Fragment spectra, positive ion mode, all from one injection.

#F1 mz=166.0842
# other peaks [≤ 10 %]
121.0646 [C8H9O+]; 131.0489 [C9H7O+]; 149.0596 [C9H9O2+]
# main peaks [> 10 %]
120.0809 [C8H10N+ phenylalanine immonium]; 166.0862 [C9H12NO2+ (precursor)]
ID: [M+H]+ of C9H11NO2: Phenylalanine, NC(Cc1ccccc1)C(=O)O. Class: Carboxylic acids and derivatives. Eluted at 31 s.
Ranked candidates for C9H11NO2 [M+H]+: Phenylalanine, NC(Cc1ccccc1)C(=O)O: 93% | not listed: 7%

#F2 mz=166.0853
# other peaks [≤ 10 %]
121.0649 [C8H9O+]; 149.0598 [C9H9O2+]
# main peaks [> 10 %]
120.0807 [C8H10N+ phenylalanine immonium]; 166.0858 [C9H12NO2+ (precursor)]
ID: [M+H]+ of C9H11NO2: Phenylalanine, NC(Cc1ccccc1)C(=O)O. Class: Carboxylic acids and derivatives. Eluted at 33 s.
Ranked candidates for C9H11NO2 [M+H]+: Phenylalanine, NC(Cc1ccccc1)C(=O)O: 93% | not listed: 7%

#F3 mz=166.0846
# other peaks [≤ 10 %]
121.0644 [C8H9O+]; 149.0597 [C9H9O2+]
# main peaks [> 10 %]
120.0807 [C8H10N+ phenylalanine immonium]; 166.0855 [C9H12NO2+ (precursor)]
ID: [M+H]+ of C9H11NO2: Phenylalanine, NC(Cc1ccccc1)C(=O)O. Eluted at 35 s.
Ranked candidates for C9H11NO2 [M+H]+: Phenylalanine, NC(Cc1ccccc1)C(=O)O: 93% | not listed: 7%

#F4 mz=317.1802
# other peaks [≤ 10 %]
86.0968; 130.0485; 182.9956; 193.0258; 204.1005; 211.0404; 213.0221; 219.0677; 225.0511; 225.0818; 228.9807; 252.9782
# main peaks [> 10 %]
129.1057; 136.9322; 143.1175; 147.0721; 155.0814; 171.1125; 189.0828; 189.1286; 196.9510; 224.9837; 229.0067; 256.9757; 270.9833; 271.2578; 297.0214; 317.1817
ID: Not annotated. Eluted at 66 s.

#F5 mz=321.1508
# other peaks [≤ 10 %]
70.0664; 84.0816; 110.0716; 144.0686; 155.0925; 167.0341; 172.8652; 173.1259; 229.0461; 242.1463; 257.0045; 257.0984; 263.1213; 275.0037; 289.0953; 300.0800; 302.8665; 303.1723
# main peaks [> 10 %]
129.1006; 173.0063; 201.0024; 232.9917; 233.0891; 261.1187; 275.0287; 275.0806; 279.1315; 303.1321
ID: Not annotated. Eluted at 564 s.

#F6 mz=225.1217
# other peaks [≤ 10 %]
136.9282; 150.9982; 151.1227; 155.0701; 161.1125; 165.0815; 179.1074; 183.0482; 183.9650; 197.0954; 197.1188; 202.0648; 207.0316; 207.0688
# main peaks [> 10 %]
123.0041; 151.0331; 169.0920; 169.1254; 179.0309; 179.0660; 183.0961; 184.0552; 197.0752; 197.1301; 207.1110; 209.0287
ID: Unassigned. Eluted at 578 s.

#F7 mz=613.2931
# other peaks [≤ 10 %]
155.0819 [C7H11N2O2+]; 169.0923; 224.1007; 226.1213; 295.1430; 313.1500; 323.1318; 324.1703; 342.1719; 352.1591; 352.1825 [C12H26N5O7+]; 370.1724; 388.1791; 398.1780; 423.1974; 449.2168; 467.2209; 510.2659 [C22H36N7O7+]; 520.2364; 520.2537 [C23H34N7O7+]; 542.2477 [C23H36N5O10+]; 577.2723 [C25H37N8O8+]; 595.2787 [C25H39N8O9+]
# main peaks [> 10 %]
244.1306; 301.1521; 485.2360; 538.2579 [C23H36N7O8+]; 613.2880 [C25H41N8O10+ (precursor)]
ID: Ion C25H41N8O10+, likely [M+H]+ of C25H40N8O10; structure open. Class: Polypeptides. Eluted at 587 s.

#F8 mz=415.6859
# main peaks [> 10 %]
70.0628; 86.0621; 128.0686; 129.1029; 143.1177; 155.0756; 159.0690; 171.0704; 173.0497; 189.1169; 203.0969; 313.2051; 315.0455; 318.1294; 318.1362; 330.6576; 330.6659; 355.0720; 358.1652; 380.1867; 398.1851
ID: Not annotated. Eluted at 588 s.

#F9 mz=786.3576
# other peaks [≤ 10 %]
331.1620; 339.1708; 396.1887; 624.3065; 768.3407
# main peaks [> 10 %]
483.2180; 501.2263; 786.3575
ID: Not annotated. Eluted at 593 s.

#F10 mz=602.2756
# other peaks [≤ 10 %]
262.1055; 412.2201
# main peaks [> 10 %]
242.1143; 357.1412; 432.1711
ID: Ion C24H40N7O11+, likely [M+H]+ of C24H39N7O11; structure open. Eluted at 601 s.

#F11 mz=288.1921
# other peaks [≤ 10 %]
86.0975 [C5H12N+]; 118.0855 [C5H12NO2+]; 130.1591 [C8H20N+]; 188.9883; 195.9494; 271.2069
# main peaks [> 10 %]
143.1169 [C7H15N2O+]; 165.9031; 171.1138 [C8H15N2O2+]
ID: Ion C13H26N3O4+, likely [M+H]+ of C13H25N3O4; structure open. Eluted at 608 s.
Ranked candidates for C13H25N3O4 [M+H]+: Gly-Ile-Val, CCC(C)C(NC(=O)CN)C(=O)NC(C(=O)O)C(C)C: 23% | Gly-Leu-Val, CC(C)CC(NC(=O)CN)C(=O)NC(C(=O)O)C(C)C: 7% | not listed: 70%

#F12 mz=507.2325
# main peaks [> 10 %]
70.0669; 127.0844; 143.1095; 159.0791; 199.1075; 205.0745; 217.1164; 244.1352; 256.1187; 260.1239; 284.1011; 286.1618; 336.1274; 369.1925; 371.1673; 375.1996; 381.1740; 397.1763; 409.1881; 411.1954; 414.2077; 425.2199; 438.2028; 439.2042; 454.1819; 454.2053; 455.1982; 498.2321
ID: No annotation. Eluted at 611 s.

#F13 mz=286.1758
# other peaks [≤ 10 %]
86.0967 [C5H12N+]; 143.1128; 211.1128; 212.9317
# main peaks [> 10 %]
116.0686; 171.1145 [C8H15N2O2+]; 173.0934 [C7H13N2O3+]; 241.1567 [C12H21N2O3+]
ID: Ion C13H24N3O4+, likely [M+H]+ of C13H23N3O4; structure open. Eluted at 612 s.
Ranked candidates for C13H23N3O4 [M+H]+: Ile-Gly-Pro, CCC(C)C(N)C(=O)NCC(=O)N1CCCC1C(=O)O: 10% | CC(C)CC(N)C(=O)NCC(=O)N1CCCC1C(=O)O: 6% | not listed: 84%

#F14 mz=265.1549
# other peaks [≤ 10 %]
70.0684; 72.0813 [C4H10N+]; 129.1075; 149.0211; 173.0194; 176.9913; 177.0852; 177.1014 [C10H13N2O+]; 189.0177; 207.0241; 209.1243; 213.0826; 219.0473; 247.0308; 247.1439 [C14H19N2O2+]; 261.1351
# main peaks [> 10 %]
120.0814 [C8H10N+]; 219.1454; 265.1533 [C14H21N2O3+ (precursor)]
ID: Ion C14H21N2O3+, likely [M+H]+ of C14H20N2O3; structure open. Class: Carboxylic acids and derivatives. Eluted at 615 s.
Ranked candidates for C14H20N2O3 [M+H]+: Phenylalanylvaline, CC(C)C(NC(=O)C(N)Cc1ccccc1)C(=O)O: 20% | not listed: 80%

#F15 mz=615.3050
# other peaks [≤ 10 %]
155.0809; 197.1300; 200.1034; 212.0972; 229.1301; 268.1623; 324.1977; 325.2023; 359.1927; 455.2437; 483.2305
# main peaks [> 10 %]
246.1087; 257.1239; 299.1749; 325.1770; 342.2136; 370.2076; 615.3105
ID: Unknown. Eluted at 615 s.

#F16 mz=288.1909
# other peaks [≤ 10 %]
75.0546 [C2H7N2O+]; 118.0856 [C5H12NO2+]; 132.1020 [C6H14NO2+]; 157.0978 [C7H13N2O2+]; 165.8965; 195.9533; 229.2133; 270.1993; 271.1835
# main peaks [> 10 %]
129.1012 [C6H13N2O+]; 143.1177 [C7H15N2O+]; 171.1137 [C8H15N2O2+]; 223.9677; 288.1884
ID: Ion C13H26N3O4+, likely [M+H]+ of C13H25N3O4; structure open. Eluted at 616 s.
Ranked candidates for C13H25N3O4 [M+H]+: Gly-Ile-Val, CCC(C)C(NC(=O)CN)C(=O)NC(C(=O)O)C(C)C: 17% | Gly-Leu-Val, CC(C)CC(NC(=O)CN)C(=O)NC(C(=O)O)C(C)C: 9% | Gly-Val-Ile, CCC(C)C(NC(=O)C(NC(=O)CN)C(C)C)C(=O)O: 3% | not listed: 71%

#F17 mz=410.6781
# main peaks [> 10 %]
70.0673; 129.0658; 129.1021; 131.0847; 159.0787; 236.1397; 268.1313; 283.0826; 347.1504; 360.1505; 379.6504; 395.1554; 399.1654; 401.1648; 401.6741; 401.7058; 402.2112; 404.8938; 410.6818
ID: No annotation. Eluted at 618 s.

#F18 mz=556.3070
# other peaks [≤ 10 %]
70.0674; 72.0847; 127.0822; 157.0938; 171.0768 [C7H11N2O3+]; 226.1171; 227.1015; 313.1976
# main peaks [> 10 %]
147.0750; 155.0785; 214.1221 [C14H16NO+]; 244.1296; 244.1431; 301.1519; 400.2258 [C22H30N3O4+]; 495.2241; 556.3094 [C24H42N7O8+ (precursor)]
ID: Ion C24H42N7O8+, likely [M+H]+ of C24H41N7O8; structure open. Eluted at 626 s.

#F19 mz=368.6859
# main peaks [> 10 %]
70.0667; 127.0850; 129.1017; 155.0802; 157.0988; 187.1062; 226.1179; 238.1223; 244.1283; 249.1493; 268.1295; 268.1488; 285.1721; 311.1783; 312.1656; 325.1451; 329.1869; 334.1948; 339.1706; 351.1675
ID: Not annotated. Eluted at 632 s.

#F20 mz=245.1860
# other peaks [≤ 10 %]
83.0851 [C6H11+]; 128.9516; 132.1060; 181.0851; 187.0039; 199.1819 [C11H23N2O+]; 199.1952; 203.0544
# main peaks [> 10 %]
86.0980 [C5H12N+]; 157.0383; 245.1873 [C12H25N2O3+ (precursor)]
ID: Ion C12H25N2O3+, likely [M+H]+ of C12H24N2O3; structure open. Class: Carboxylic acids and derivatives. Eluted at 635 s.
Ranked candidates for C12H24N2O3 [M+H]+: Leucylleucine, CC(C)CC(N)C(=O)NC(CC(C)C)C(=O)O: 25% | H-Leu-Ile-OH, CCC(C)C(NC(=O)C(N)CC(C)C)C(=O)O: 10% | H-Ile-Leu-OH, CCC(C)C(N)C(=O)NC(CC(C)C)C(=O)O: 5% | 2-(2-aminohexanoylamino)-4-methylpentanoic acid, CCCCC(N)C(=O)NC(CC(C)C)C(=O)O: 4% | not listed: 56%

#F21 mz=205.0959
# other peaks [≤ 10 %]
131.0497 [C9H7O+]; 132.0802 [C9H10N+]; 148.0763 [C9H10NO+]; 149.0227; 160.0729
# main peaks [> 10 %]
120.0807 [C8H10N+]; 177.1009 [C10H13N2O+]; 205.0967 [C11H13N2O2+ (precursor)]
ID: Ion C11H13N2O2+, likely [M+H]+ of C11H12N2O2; structure open. Eluted at 643 s.
Ranked candidates for C11H12N2O2 [M+H]+: O=C1CNC(=O)C(Cc2ccccc2)N1: 8% | 3-methyl-3-phenylpiperazine-2,6-dione, CC1(c2ccccc2)NCC(=O)NC1=O: 4% | not listed: 88%

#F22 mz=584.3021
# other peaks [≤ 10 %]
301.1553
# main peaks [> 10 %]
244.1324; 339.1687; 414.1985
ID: No annotation. Eluted at 648 s.

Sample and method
Acquired on: TripleTOF 5600
Run type: medium control
Treatment: 1 M NaCl (optimal)
Method: TripleTOF 5600+ positive, Phenyl-Hexyl nanoLC
Material: culture medium
Data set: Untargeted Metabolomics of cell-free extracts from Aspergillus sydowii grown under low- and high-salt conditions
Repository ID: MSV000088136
